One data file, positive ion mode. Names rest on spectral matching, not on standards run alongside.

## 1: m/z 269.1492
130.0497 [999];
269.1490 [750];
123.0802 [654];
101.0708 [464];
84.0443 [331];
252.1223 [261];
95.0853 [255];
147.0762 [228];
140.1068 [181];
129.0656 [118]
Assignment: Likely formula C13H20N2O4 ([M+H]+, ion C13H21N2O4+). Class: Carboxylic acids and derivatives. Eluted at 7.8 min.
Fragment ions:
m/z 269.1490 precursor
m/z 252.1223 C13H18NO4+ (loss of NH3)
m/z 147.0762 C5H11N2O3+
m/z 140.1068 C8H14NO+
m/z 130.0497 C5H8NO3+
m/z 129.0656 C5H9N2O2+
m/z 123.0802 C8H11O+
m/z 101.0708 C4H9N2O+
m/z 95.0853 C7H11+
m/z 84.0443 C4H6NO+

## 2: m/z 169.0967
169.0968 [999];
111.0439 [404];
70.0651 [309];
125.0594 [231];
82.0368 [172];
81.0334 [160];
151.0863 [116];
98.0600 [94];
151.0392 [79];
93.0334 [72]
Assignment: Likely formula C8H12N2O2 ([M+H]+, ion C8H13N2O2+). Eluted at 7.6 min.
Fragment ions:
m/z 169.0968 precursor
m/z 151.0863 C8H11N2O+ (loss of H2O)
m/z 125.0594 C7H9O2+ (loss of CH4N2)
m/z 111.0439 C6H7O2+ (loss of C2H6N2)
m/z 98.0600 C5H8NO+ (loss of C3H5NO)
m/z 93.0334 C6H5O+ (loss of C2H8N2O)
m/z 81.0334 C5H5O+ (loss of C3H8N2O)
m/z 70.0651 C4H8N+ (loss of C4H5NO2)

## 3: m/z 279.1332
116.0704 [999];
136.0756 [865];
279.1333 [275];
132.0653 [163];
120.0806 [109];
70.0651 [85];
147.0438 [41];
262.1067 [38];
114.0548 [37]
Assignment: [M+H]+ of tyrosyl-proline (C14H18N2O4); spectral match. O=C(O)C1CCCN1C(=O)C(N)Cc1ccc(O)cc1. (Carboxylic acids and derivatives). Eluted at 7.7 min.
Fragment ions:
m/z 279.1333 precursor
m/z 262.1067 C14H16NO4+ (loss of NH3)
m/z 147.0438 C9H7O2+
m/z 136.0756 C8H10NO+ tyrosine immonium
m/z 132.0653 C5H10NO3+
m/z 120.0806 C8H10N+ phenylalanine immonium
m/z 116.0704 C5H10NO2+ from *N1CCCC1C(=O)O
m/z 114.0548 C5H8NO2+ from *N1CCCC1C(=O)O
m/z 70.0651 C4H8N+ pyrrolinium (proline/pyrrolidine immonium)

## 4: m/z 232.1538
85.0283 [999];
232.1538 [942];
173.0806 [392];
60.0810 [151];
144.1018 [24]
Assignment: Lipid CAR 4:0 (C11H22NO4, [M]+), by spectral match. The spectrum gives chain length, not branching or attachment site. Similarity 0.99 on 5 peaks. Eluted at 7.9 min.
Fragment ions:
m/z 232.1538 precursor
m/z 173.0806 C8H13O4+ (loss of C3H9N)
m/z 144.1018 C7H14NO2+ (loss of C4H8O2)
m/z 85.0283 C4H5O2+
m/z 60.0810 C3H10N+

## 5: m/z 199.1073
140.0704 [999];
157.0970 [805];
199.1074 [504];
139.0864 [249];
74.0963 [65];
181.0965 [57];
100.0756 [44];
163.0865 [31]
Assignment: Likely formula C9H14N2O3 ([M+H]+, ion C9H15N2O3+). Eluted at 7.6 min.
Fragment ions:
m/z 199.1074 precursor
m/z 181.0965 C9H13N2O2+ (loss of H2O)
m/z 157.0970 C7H13N2O2+ (loss of C2H2O)
m/z 140.0704 C7H10NO2+ (loss of C2H5NO)
m/z 139.0864 C7H11N2O+ (loss of C2H4O2)
m/z 100.0756 C5H10NO+ (loss of C4H5NO2)
m/z 74.0963 C4H12N+

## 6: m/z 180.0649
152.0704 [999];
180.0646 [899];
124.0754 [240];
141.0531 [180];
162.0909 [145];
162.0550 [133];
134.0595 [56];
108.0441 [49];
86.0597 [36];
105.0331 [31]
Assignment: Ion formula C9H10NO3+; adduct and structure open. Eluted at 7.6 min.
Fragment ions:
m/z 180.0646 precursor
m/z 162.0550 C9H8NO2+ (loss of H2O)
m/z 152.0704 C8H10NO2+ (loss of CO)
m/z 134.0595 C8H8NO+ (loss of CH2O2)
m/z 124.0754 C7H10NO+ (loss of C2O2)
m/z 108.0441 C6H6NO+ (loss of C3H4O2)

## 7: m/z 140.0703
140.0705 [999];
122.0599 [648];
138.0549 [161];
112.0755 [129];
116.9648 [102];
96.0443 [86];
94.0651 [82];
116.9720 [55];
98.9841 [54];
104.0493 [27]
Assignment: Ion formula C7H10NO2+; adduct and structure open. Possibly an in-source product of scan 5. Eluted at 7.6 min.
Fragment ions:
m/z 140.0705 precursor
m/z 122.0599 C7H8NO+ (loss of H2O)
m/z 112.0755 C6H10NO+ (loss of CO)
m/z 104.0493 C7H6N+ (loss of 2 H2O)
m/z 96.0443 C5H6NO+ (loss of C2H4O)
m/z 94.0651 C6H8N+ (loss of CH2O2)

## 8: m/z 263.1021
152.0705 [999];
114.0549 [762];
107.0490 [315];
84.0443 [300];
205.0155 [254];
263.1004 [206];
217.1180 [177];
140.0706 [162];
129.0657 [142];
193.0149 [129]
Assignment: Ion formula C13H15N2O4+; adduct and structure open. Class: Carboxylic acids and derivatives. Eluted at 7.7 min.
Fragment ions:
m/z 263.1004 precursor
m/z 152.0705 C8H10NO2+
m/z 140.0706 C7H10NO2+
m/z 129.0657 C5H9N2O2+
m/z 114.0549 C5H8NO2+
m/z 107.0490 C7H7O+
m/z 84.0443 C4H6NO+

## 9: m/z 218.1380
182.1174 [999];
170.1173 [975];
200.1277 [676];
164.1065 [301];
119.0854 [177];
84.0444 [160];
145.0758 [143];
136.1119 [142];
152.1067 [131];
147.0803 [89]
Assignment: Ion formula C10H20NO4+; adduct and structure open. Eluted at 7.5 min.
Fragment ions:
m/z 200.1277 C10H18NO3+ (loss of H2O)
m/z 182.1174 C10H16NO2+ (loss of 2 H2O)
m/z 170.1173 C9H16NO2+ (loss of CH4O2)
m/z 164.1065 C10H14NO+ (loss of 3 H2O)
m/z 152.1067 C9H14NO+ (loss of CH6O3)
m/z 147.0803 C10H11O+ (loss of H9NO3)
m/z 136.1119 C9H14N+ (loss of CH6O4)
m/z 119.0854 C9H11+ (loss of CH9NO4)
m/z 84.0444 C4H6NO+

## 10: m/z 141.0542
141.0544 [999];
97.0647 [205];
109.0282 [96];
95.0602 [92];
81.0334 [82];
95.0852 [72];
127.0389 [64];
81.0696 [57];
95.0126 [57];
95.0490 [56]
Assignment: Likely formula C7H8O3 ([M+H]+, ion C7H9O3+). Eluted at 7.9 min.
Structure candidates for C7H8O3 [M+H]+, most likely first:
2-Methoxyhydroquinone, COc1cc(O)ccc1O: 0.17
2-methoxyresorcinol, COc1c(O)cccc1O: 0.07
3-Methoxycatechol, COc1cccc(O)c1O: 0.06
4-methoxybenzene-1,3-diol, COc1ccc(O)cc1O: 0.05
4-Methoxybenzene-1,2-diol, COc1ccc(O)c(O)c1: 0.04
none of these: 0.61
Fragment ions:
m/z 141.0544 precursor
m/z 127.0389 C6H7O3+ (loss of CH2)
m/z 109.0282 C6H5O2+ (loss of CH4O)
m/z 97.0647 C6H9O+ (loss of CO2)
m/z 95.0490 C6H7O+ (loss of CH2O2)
m/z 95.0126 C5H3O2+ (loss of C2H6O)
m/z 81.0334 C5H5O+ (loss of C2H4O2)

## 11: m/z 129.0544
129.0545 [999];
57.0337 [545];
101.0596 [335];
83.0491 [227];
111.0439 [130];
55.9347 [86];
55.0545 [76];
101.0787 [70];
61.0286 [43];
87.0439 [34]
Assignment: Ion formula C6H9O3+; adduct and structure open. Eluted at 7.6 min.
Fragment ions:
m/z 129.0545 precursor
m/z 111.0439 C6H7O2+ (loss of H2O)
m/z 101.0596 C5H9O2+ (loss of CO)
m/z 87.0439 C4H7O2+ (loss of C2H2O)
m/z 83.0491 C5H7O+ (loss of CH2O2)
m/z 61.0286 C2H5O2+ (loss of C4H4O)
m/z 57.0337 C3H5O+ (loss of C3H4O2)
m/z 55.0545 C4H7+ (loss of C2H2O3)

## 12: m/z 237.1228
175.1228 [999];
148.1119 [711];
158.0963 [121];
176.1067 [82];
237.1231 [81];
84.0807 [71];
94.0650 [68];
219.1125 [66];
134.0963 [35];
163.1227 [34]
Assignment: Ion formula C12H17N2O3+; adduct and structure open. Eluted at 7.9 min.
Structure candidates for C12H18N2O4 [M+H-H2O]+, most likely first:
pyrraline, NC(CCCCn1c(C=O)ccc1CO)C(=O)O: 0.25
none of these: 0.75
Fragment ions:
m/z 237.1231 precursor
m/z 219.1125 C12H15N2O2+ (loss of H2O)
m/z 176.1067 C11H14NO+ (loss of CH3NO2)
m/z 175.1228 C11H15N2+ (loss of CH2O3)
m/z 158.0963 C11H12N+ (loss of CH5NO3)
m/z 148.1119 C10H14N+ (loss of C2H3NO3)
m/z 94.0650 C6H8N+
m/z 84.0807 C5H10N+

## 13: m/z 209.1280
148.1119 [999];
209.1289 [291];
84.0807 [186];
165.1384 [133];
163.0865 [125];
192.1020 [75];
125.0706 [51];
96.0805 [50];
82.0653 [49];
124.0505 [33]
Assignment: Ion formula C11H17N2O2+; adduct and structure open. Eluted at 7.9 min.
Fragment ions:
m/z 209.1289 precursor
m/z 192.1020 C11H14NO2+ (loss of NH3)
m/z 165.1384 C10H17N2+ (loss of CO2)
m/z 163.0865 C9H11N2O+ (loss of C2H6O)
m/z 148.1119 C10H14N+ (loss of CH3NO2)
m/z 125.0706 C6H9N2O+ (loss of C5H8O)
m/z 96.0805 C6H10N+
m/z 84.0807 C5H10N+
m/z 82.0653 C5H8N+

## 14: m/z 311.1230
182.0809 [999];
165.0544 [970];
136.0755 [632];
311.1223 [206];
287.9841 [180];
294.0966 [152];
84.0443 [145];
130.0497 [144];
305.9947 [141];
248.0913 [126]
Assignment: [M+H]+, C14H18N2O6, NC(CCC(O)=NC(Cc1ccc(O)cc1)C(=O)O)C(=O)O, Glutamyltyrosine [level 2] No standard was run, so an isomer is possible. Belongs to Carboxylic acids and derivatives. Eluted at 7.5 min.
Fragment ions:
m/z 311.1223 precursor
m/z 294.0966 C14H16NO6+ (loss of NH3)
m/z 248.0913 C13H14NO4+ (loss of CH5NO2)
m/z 182.0809 C9H12NO3+
m/z 165.0544 C9H9O3+ from *C(Cc1ccc(O)cc1)C(=O)O
m/z 136.0755 C8H10NO+ tyrosine immonium
m/z 130.0497 C5H8NO3+
m/z 84.0443 C4H6NO+

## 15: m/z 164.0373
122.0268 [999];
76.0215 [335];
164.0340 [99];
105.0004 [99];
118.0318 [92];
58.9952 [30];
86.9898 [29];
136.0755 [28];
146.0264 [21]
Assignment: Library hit: N-acetyl-l-cysteine; C5H9NO3S; [M+H]+; O=C(O)C(CS)N=C(C)O. Regioisomers cannot be ruled out by MS2. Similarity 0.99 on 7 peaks. Eluted at 7.5 min.
Fragment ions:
m/z 146.0264 C5H8NO2S+ (loss of H2O)
m/z 122.0268 C3H8NO2S+ (loss of C2H2O)
m/z 118.0318 C4H8NOS+ (loss of CH2O2)
m/z 105.0004 C3H5O2S+ (loss of C2H5NO)
m/z 86.9898 C3H3OS+ (loss of C2H7NO2)
m/z 76.0215 C2H6NS+ (loss of C3H4O3)
m/z 58.9952 C2H3S+

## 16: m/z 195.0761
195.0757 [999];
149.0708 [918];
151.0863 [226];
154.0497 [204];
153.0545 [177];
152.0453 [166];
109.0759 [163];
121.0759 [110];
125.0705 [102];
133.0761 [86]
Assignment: Ion formula C9H11N2O3+; adduct and structure open. Eluted at 7.6 min.
Fragment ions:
m/z 195.0757 precursor
m/z 154.0497 C7H8NO3+ (loss of C2H3N)
m/z 153.0545 C8H9O3+ (loss of CH2N2)
m/z 151.0863 C8H11N2O+ (loss of CO2)
m/z 149.0708 C8H9N2O+ (loss of CH2O2)
m/z 133.0761 C8H9N2+ (loss of CH2O3)
m/z 125.0705 C6H9N2O+ (loss of C3H2O2)
m/z 121.0759 C7H9N2+ (loss of C2H2O3)
m/z 109.0759 C6H9N2+ (loss of C3H2O3)

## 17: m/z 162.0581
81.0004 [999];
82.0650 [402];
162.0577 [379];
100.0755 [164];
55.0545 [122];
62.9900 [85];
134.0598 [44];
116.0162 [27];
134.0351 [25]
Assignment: Ion formula C6H12NO2S+; adduct and structure open. Class: Sulfonyls. Eluted at 7.7 min.
Fragment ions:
m/z 162.0577 precursor
m/z 100.0755 C5H10NO+ (loss of CH2OS)
m/z 82.0650 C5H8N+ (loss of CH4O2S)
m/z 81.0004 CH5O2S+ (loss of C5H7N)
m/z 62.9900 CH3OS+ (loss of C5H9NO)
m/z 55.0545 C4H7+

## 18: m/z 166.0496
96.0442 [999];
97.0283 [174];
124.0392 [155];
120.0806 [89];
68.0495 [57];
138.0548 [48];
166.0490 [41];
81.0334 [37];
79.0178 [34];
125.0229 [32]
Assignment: Ion formula C8H8NO3+; adduct and structure open. Eluted at 7.9 min.
Fragment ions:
m/z 166.0490 precursor
m/z 138.0548 C7H8NO2+ (loss of CO)
m/z 124.0392 C6H6NO2+ (loss of C2H2O)
m/z 97.0283 C5H5O2+ (loss of C3H3NO)
m/z 96.0442 C5H6NO+ (loss of C3H2O2)
m/z 68.0495 C4H6N+ (loss of C4H2O3)

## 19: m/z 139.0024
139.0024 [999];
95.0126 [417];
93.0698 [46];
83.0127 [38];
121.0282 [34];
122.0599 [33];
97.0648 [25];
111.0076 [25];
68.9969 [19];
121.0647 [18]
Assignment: Ion formula C6H3O4+; adduct and structure open. Eluted at 7.6 min.
Fragment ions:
m/z 139.0024 precursor
m/z 111.0076 C5H3O3+ (loss of CO)
m/z 95.0126 C5H3O2+ (loss of CO2)
m/z 83.0127 C4H3O2+ (loss of C2O2)
m/z 68.9969 C3HO2+ (loss of C3H2O2)

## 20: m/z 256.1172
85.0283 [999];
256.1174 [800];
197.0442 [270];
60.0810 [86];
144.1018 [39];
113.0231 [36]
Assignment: Ion formula C12H18NO5+; adduct and structure open. Eluted at 7.6 min.
Fragment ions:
m/z 256.1174 precursor
m/z 197.0442 C9H9O5+ (loss of C3H9N)
m/z 85.0283 C4H5O2+
m/z 60.0810 C3H10N+

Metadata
Organism or sample type: Homo sapiens
Treatment: nonsmokers
Method: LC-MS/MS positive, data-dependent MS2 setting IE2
Material: urine
Dataset: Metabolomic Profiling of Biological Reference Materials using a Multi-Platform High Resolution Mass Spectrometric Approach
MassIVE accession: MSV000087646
